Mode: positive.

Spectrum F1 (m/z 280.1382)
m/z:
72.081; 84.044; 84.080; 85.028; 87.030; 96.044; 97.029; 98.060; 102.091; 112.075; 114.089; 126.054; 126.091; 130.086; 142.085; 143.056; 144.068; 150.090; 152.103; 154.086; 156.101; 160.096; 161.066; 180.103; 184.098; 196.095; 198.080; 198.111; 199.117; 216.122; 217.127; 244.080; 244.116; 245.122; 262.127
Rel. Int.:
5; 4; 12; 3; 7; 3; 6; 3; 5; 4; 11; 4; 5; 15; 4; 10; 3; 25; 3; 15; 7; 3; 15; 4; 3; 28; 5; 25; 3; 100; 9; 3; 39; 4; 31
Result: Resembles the [M+H]+ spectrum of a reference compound (CC(C)(C)C(N)C(=O)OCC(=O)C(O)C(O)C(O)CO, m/z 294.1547); the precursor differs by -CH2. (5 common, 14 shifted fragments) Likely C11H21NO7, observed as [M+H]+. The formula is firmer than the structure. tR 0.3 min.
Assigned peaks: 72.081: C4H10N+ | 84.080: C5H10N+ | 85.028: C4H5O2+ | 102.091: C5H12NO+ | 130.086: C6H12NO2+ | 150.090: C9H12NO+ | 154.086: C8H12NO2+ | 156.101: C8H14NO2+ | 196.095: C10H14NO3+ (CH8O4 lost) | 198.111: C10H16NO3+ (CH6O4 lost) | 216.122: C10H18NO4+ (CH2O2 + H2O lost) | 244.116: C11H18NO5+ (2 H2O lost) | 262.127: C11H20NO6+ (H2O lost)

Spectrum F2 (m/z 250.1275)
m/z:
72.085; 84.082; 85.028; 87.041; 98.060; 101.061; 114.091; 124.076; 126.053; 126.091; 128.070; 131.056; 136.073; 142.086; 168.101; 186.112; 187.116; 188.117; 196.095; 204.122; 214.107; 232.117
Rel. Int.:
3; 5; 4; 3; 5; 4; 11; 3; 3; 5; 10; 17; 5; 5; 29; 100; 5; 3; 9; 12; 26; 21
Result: Ion C10H20NO6+, likely [M+H]+ of C10H19NO6; structure open. tR 0.3 min.
Assigned peaks: 98.060: C5H8NO+ | 114.091: C6H12NO+ | 126.091: C7H12NO+ | 128.070: C6H10NO2+ | 142.086: C7H12NO2+ | 168.101: C9H14NO2+ (CH6O4 lost) | 186.112: C9H16NO3+ (CH2O2 + H2O lost) | 196.095: C10H14NO3+ (3 H2O lost) | 204.122: C9H18NO4+ (CH2O2 lost) | 214.107: C10H16NO4+ (2 H2O lost) | 232.117: C10H18NO5+ (H2O lost)
Chance of each structure for C10H19NO6 [M+H]+: 10% CC(C)C(NCC(=O)C(O)C(O)CO)C(=O)O | 6% CC(C)C(NCC1(O)OCC(O)C1O)C(=O)O (in silico) | 3% CC(C)C(NC(C=O)C(O)C(O)CO)C(=O)O (in silico) | 81% other

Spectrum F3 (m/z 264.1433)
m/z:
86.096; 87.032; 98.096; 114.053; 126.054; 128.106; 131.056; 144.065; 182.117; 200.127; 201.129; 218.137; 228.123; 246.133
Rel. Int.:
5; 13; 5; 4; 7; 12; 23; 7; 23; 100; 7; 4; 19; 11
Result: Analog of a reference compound (CC(C)(C)C(N)C(=O)OCC(=O)C(O)C(O)C(O)CO); mass difference -30.0106, -CH2O. (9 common, 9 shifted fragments) So [M+H]+ of C11H21NO6. Treat the relationship as a lead only. tR 0.4 min.
Assigned peaks: 86.096: C5H12N+ | 98.096: C6H12N+ | 126.054: C6H8NO2+ | 128.106: C7H14NO+ | 182.117: C10H16NO2+ (CH6O4 lost) | 200.127: C10H18NO3+ (CH2O2 + H2O lost) | 218.137: C10H20NO4+ (CH2O2 lost) | 228.123: C11H18NO4+ (2 H2O lost) | 246.133: C11H20NO5+ (H2O lost)

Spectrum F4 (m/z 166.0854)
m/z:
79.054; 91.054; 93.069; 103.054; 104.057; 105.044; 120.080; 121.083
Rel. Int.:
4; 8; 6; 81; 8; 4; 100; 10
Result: Level 2: Phenylalanine | C9H11NO2 | [M+H]+ | NC(Cc1ccccc1)C(=O)O. tR 0.5 min.
Assigned peaks: 79.054: C6H7+ (piece *c1ccccc1) | 91.054: C7H7+ benzyl/tropylium | 93.069: C7H9+ (piece *Cc1ccccc1) | 103.054: C8H7+ (CH5NO2 lost) | 120.080: C8H10N+ phenylalanine immonium

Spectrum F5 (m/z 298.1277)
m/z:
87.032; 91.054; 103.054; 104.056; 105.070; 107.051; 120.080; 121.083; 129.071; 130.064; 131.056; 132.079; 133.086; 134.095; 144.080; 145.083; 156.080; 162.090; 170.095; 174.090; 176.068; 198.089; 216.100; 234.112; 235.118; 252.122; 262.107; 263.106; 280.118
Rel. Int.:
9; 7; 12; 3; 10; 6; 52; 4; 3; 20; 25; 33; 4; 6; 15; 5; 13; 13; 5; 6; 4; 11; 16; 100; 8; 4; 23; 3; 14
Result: Ion C14H20NO6+, likely [M+H]+ of C14H19NO6; structure open. Class: Carboxylic acids and derivatives. tR 0.6 min.
Assigned peaks: 91.054: C7H7+ | 103.054: C8H7+ | 105.070: C8H9+ | 120.080: C8H10N+ | 130.064: C9H8N+ | 132.079: C9H10N+ | 144.080: C10H10N+ | 156.080: C11H10N+ | 162.090: C10H12NO+ | 170.095: C12H12N+ | 174.090: C11H12NO+ | 198.089: C13H12NO+ | 216.100: C13H14NO2+ (CH6O4 lost) | 234.112: C13H16NO3+ (CH2O2 + H2O lost) | 262.107: C14H16NO4+ (2 H2O lost) | 280.118: C14H18NO5+ (H2O lost)
Chance of each structure for C14H19NO6 [M+H]+: 28% O=C(O)C(Cc1ccccc1)NCC1(O)OCC(O)C1O | 5% O=CC(NC(Cc1ccccc1)C(=O)O)C(O)C(O)CO (in silico) | 3% O=C(O)C(Cc1ccccc1)N=CC(O)C(O)C(O)CO (in silico) | 64% other

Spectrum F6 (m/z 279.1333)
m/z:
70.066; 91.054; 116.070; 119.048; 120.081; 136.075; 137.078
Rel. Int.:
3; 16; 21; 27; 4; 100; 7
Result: Tentative: tyrosyl-proline (C14H18N2O4, [M+H]+), NC(Cc1ccc(O)cc1)C(=O)N1CCCC1C(=O)O, or a close isomer. tR 0.7 min.
Assigned peaks: 70.066: C4H8N+ | 91.054: C7H7+ | 116.070: C5H10NO2+ | 119.048: C8H7O+ | 136.075: C8H10NO+

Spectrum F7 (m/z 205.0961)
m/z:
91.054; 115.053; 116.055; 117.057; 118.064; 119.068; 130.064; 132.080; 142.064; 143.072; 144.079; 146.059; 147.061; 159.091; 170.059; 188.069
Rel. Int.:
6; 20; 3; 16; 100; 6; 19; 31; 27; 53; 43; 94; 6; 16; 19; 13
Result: Putatively Tryptophan (C11H12N2O2, [M+H]+): NC(Cc1c[nH]c2ccccc12)C(=O)O. tR 0.9 min.
Assigned peaks: 91.054: C7H7+ | 115.053: C9H7+ (C2H6N2O2 lost) | 117.057: C8H7N+• | 118.064: C8H8N+ (piece *c1c[nH]c2ccccc12) | 130.064: C9H8N+ indolylmethyl (quinolinium) | 132.080: C9H10N+ (piece *Cc1c[nH]c2ccccc12) | 142.064: C10H8N+ (CH5NO2 lost) | 143.072: C10H9N+• | 144.079: C10H10N+ (CH3NO2 lost) | 146.059: C9H8NO+ (C2H5NO lost) | 159.091: C10H11N2+ tryptophan immonium | 170.059: C11H8NO+ (H2O + NH3 lost) | 188.069: C11H10NO2+ (NH3 lost)

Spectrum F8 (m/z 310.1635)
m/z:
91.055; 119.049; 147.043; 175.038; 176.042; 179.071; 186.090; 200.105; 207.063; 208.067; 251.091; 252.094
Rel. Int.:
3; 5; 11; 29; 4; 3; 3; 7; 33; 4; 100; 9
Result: [M]+, C16H24NO5, COc1cc(C=CC(=O)OCC[N+](C)(C)C)cc(OC)c1O, Sinapine [level 2]. tR 2.7 min.
Assigned peaks: 119.049: C8H7O+ | 147.043: C9H7O2+ coumaroyl acylium | 179.071: C10H11O3+ (piece *C=Cc1cc(OC)c(O)c(OC)c1) | 207.063: C11H11O4+ (piece *C(=O)C=Cc1cc(OC)c(O)c(OC)c1) | 251.091: C13H15O5+ (piece *CCOC(=O)C=Cc1cc(OC)c(O)c(OC)c1)

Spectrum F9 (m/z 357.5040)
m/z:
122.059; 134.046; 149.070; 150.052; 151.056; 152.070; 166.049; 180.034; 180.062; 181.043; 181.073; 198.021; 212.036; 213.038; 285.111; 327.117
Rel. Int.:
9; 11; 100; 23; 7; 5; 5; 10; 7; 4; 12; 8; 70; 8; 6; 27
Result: Unassigned. tR 3.1 min.

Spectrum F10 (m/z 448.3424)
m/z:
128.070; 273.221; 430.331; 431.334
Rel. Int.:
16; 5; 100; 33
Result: Ion formula C27H46NO4+; adduct and structure open. Class: Steroids and steroid derivatives. tR 4.2 min.
Assigned peaks: 128.070: C6H10NO2+ | 273.221: C19H29O+ | 430.331: C27H44NO3+ (H2O lost)

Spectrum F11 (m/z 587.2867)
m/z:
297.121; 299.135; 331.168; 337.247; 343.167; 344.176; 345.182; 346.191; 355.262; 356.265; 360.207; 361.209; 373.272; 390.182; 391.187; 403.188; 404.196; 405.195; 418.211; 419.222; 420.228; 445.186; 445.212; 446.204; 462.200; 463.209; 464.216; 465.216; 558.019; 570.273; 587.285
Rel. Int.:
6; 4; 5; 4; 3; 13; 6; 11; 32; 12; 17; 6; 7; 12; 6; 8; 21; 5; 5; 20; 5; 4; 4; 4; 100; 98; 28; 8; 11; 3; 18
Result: Ion C33H39N4O6+, likely [M+H]+ of C33H38N4O6; structure open. tR 4.7 min.
Assigned peaks: 297.121: C17H17N2O3+ | 331.168: C23H23O2+ | 344.176: C24H24O2+• | 403.188: C26H27O4+ | 405.195: C28H25N2O+ | 446.204: C26H28N3O4+ | 463.209: C28H31O6+ | 587.285: precursor
Chance of each structure for C33H38N4O6 [M+H]+: 30% C=CC1=C(C)C(Cc2[nH]c(C=c3[nH]c(=CC4=NC(=O)C(C)C4=CC)c(C)c3CCC(=O)O)c(CCC(=O)O)c2C)NC1=O | 70% other

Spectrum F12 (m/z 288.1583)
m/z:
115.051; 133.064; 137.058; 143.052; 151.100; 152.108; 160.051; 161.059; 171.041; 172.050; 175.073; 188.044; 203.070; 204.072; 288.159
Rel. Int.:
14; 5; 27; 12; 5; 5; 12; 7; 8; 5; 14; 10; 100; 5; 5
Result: Ion formula C17H22NO3+; adduct and structure open. Class: Phenols. tR 4.8 min.
Assigned peaks: 133.064: C9H9O+ | 137.058: C8H9O2+ | 160.051: C10H8O2+• | 161.059: C10H9O2+ | 203.070: C12H11O3+ (C5H11N lost) | 288.159: precursor

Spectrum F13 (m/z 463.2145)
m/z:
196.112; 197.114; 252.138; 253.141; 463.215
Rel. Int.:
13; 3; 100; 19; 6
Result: desmethyl loperamide, CNC(=O)C(CCN1CCC(O)(c2ccc(Cl)cc2)CC1)(c1ccccc1)c1ccccc1; C28H31ClN2O2, [M+H]+. No standard was run. tR 4.9 min.
Assigned peaks: 196.112: C14H14N+ | 252.138: C17H18NO+ (piece *CCC(C(=O)NC)(c1ccccc1)c1ccccc1) | 463.215: precursor
Chance of each structure for C28H31ClN2O2 [M+H]+: 99% desmethyl loperamide, CNC(=O)C(CCN1CCC(O)(c2ccc(Cl)cc2)CC1)(c1ccccc1)c1ccccc1 | 1% other

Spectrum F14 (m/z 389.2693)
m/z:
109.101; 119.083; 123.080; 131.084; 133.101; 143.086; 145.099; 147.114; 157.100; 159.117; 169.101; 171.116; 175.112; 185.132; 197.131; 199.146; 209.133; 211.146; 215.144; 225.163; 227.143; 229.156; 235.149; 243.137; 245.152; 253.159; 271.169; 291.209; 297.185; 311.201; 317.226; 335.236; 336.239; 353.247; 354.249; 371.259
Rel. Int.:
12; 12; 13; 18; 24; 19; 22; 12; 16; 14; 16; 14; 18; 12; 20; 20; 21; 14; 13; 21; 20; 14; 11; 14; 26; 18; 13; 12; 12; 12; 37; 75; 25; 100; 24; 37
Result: Ion formula C24H37O4+; adduct and structure open. tR 4.9 min.
Assigned peaks: 109.101: C8H13+ | 123.080: C8H11O+ | 131.084: C10H11+ | 133.101: C10H13+ | 145.099: C11H13+ | 157.100: C12H13+ | 159.117: C12H15+ | 169.101: C13H13+ | 171.116: C13H15+ | 175.112: C12H15O+ | 185.132: C14H17+ | 197.131: C15H17+ | 199.146: C15H19+ | 211.146: C16H19+ | 225.163: C17H21+ | 227.143: C16H19O+ | 243.137: C16H19O2+ | 245.152: C16H21O2+ | 271.169: C18H23O2+ | 291.209: C22H27+ (C2H10O4 lost) | 311.201: C21H27O2+ (C3H10O2 lost) | 317.226: C24H29+ (H8O4 lost) | 335.236: C24H31O+ (3 H2O lost) | 353.247: C24H33O2+ (2 H2O lost) | 371.259: C24H35O3+ (H2O lost)

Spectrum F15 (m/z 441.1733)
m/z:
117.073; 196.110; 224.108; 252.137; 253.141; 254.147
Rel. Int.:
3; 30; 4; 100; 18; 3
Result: No confident match or formula. tR 5.1 min.

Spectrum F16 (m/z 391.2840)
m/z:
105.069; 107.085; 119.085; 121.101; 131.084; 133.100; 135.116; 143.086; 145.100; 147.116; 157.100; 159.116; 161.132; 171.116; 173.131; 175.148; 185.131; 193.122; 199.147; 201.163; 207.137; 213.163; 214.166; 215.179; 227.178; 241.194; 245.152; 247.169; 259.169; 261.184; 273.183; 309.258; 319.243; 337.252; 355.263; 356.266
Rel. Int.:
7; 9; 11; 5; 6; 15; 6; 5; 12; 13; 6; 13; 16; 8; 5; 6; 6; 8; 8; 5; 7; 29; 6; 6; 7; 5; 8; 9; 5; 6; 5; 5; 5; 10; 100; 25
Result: [M+H-H2O]+ of cholic acid (C24H40O5); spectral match. CC(CCC(=O)O)C1CCC2C3C(O)CC4CC(O)CCC4(C)C3CC(O)C12C The isomer CC(CCC(=O)O)C1CCC2(O)C3C(O)CC4CC(O)CCC4(C)C3CCC12C fits about as well. tR 5.2 min.
Assigned peaks: 105.069: C8H9+ | 107.085: C8H11+ | 119.085: C9H11+ | 121.101: C9H13+ | 131.084: C10H11+ | 133.100: C10H13+ | 135.116: C10H15+ | 143.086: C11H11+ | 145.100: C11H13+ | 147.116: C11H15+ | 157.100: C12H13+ | 159.116: C12H15+ | 161.132: C12H17+ | 171.116: C13H15+ | 173.131: C13H17+ | 175.148: C13H19+ | 185.131: C14H17+ | 193.122: C12H17O2+ | 199.147: C15H19+ | 201.163: C15H21+ | 207.137: C13H19O2+ | 213.163: C16H21+ | 215.179: C16H23+ | 227.178: C17H23+ | 241.194: C18H25+ | 245.152: C16H21O2+ | 247.169: C16H23O2+ | 259.169: C17H23O2+ | 261.184: C17H25O2+ | 273.183: C18H25O2+ | 309.258: C23H33+ (CH6O4 lost) | 337.252: C24H33O+ (3 H2O lost) | 355.263: C24H35O2+ (2 H2O lost)

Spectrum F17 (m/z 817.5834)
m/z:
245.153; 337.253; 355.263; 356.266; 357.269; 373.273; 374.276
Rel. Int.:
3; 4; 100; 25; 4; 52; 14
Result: Ion formula C48H81O10+; adduct and structure open. tR 5.2 min.
Assigned peaks: 337.253: C24H33O+ | 355.263: C24H35O2+ | 373.273: C24H37O3+
Chance of each structure for C24H40O5 [2M+H]+: 30% cholic acid, CC(CCC(=O)O)C1CCC2C3C(O)CC4CC(O)CCC4(C)C3CC(O)C12C | 70% other

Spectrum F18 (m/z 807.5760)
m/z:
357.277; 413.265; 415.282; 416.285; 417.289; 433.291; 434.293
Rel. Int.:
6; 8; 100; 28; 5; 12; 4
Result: Ion formula C48H80NaO8+; adduct and structure open. Class: Steroids and steroid derivatives. tR 6.0 min.
Assigned peaks: 357.277: C24H37O2+

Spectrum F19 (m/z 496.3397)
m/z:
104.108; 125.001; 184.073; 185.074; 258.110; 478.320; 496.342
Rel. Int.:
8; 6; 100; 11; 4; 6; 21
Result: [M+H]+ of LPC 16:0, C24H50NO7P (rule-based lipid annotation). tR 6.5 min.
Assigned peaks: 184.073: C5H15NO4P+ | 496.342: precursor

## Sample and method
Organism or sample type: Homo sapiens
Mass spectrometer: impact
Clinical group: Crohn's disease
Material: feces
Treatment: surgery (ileocolonic resection or colectomy)
Dataset: SEED Grants - IBD Fecal
Accession: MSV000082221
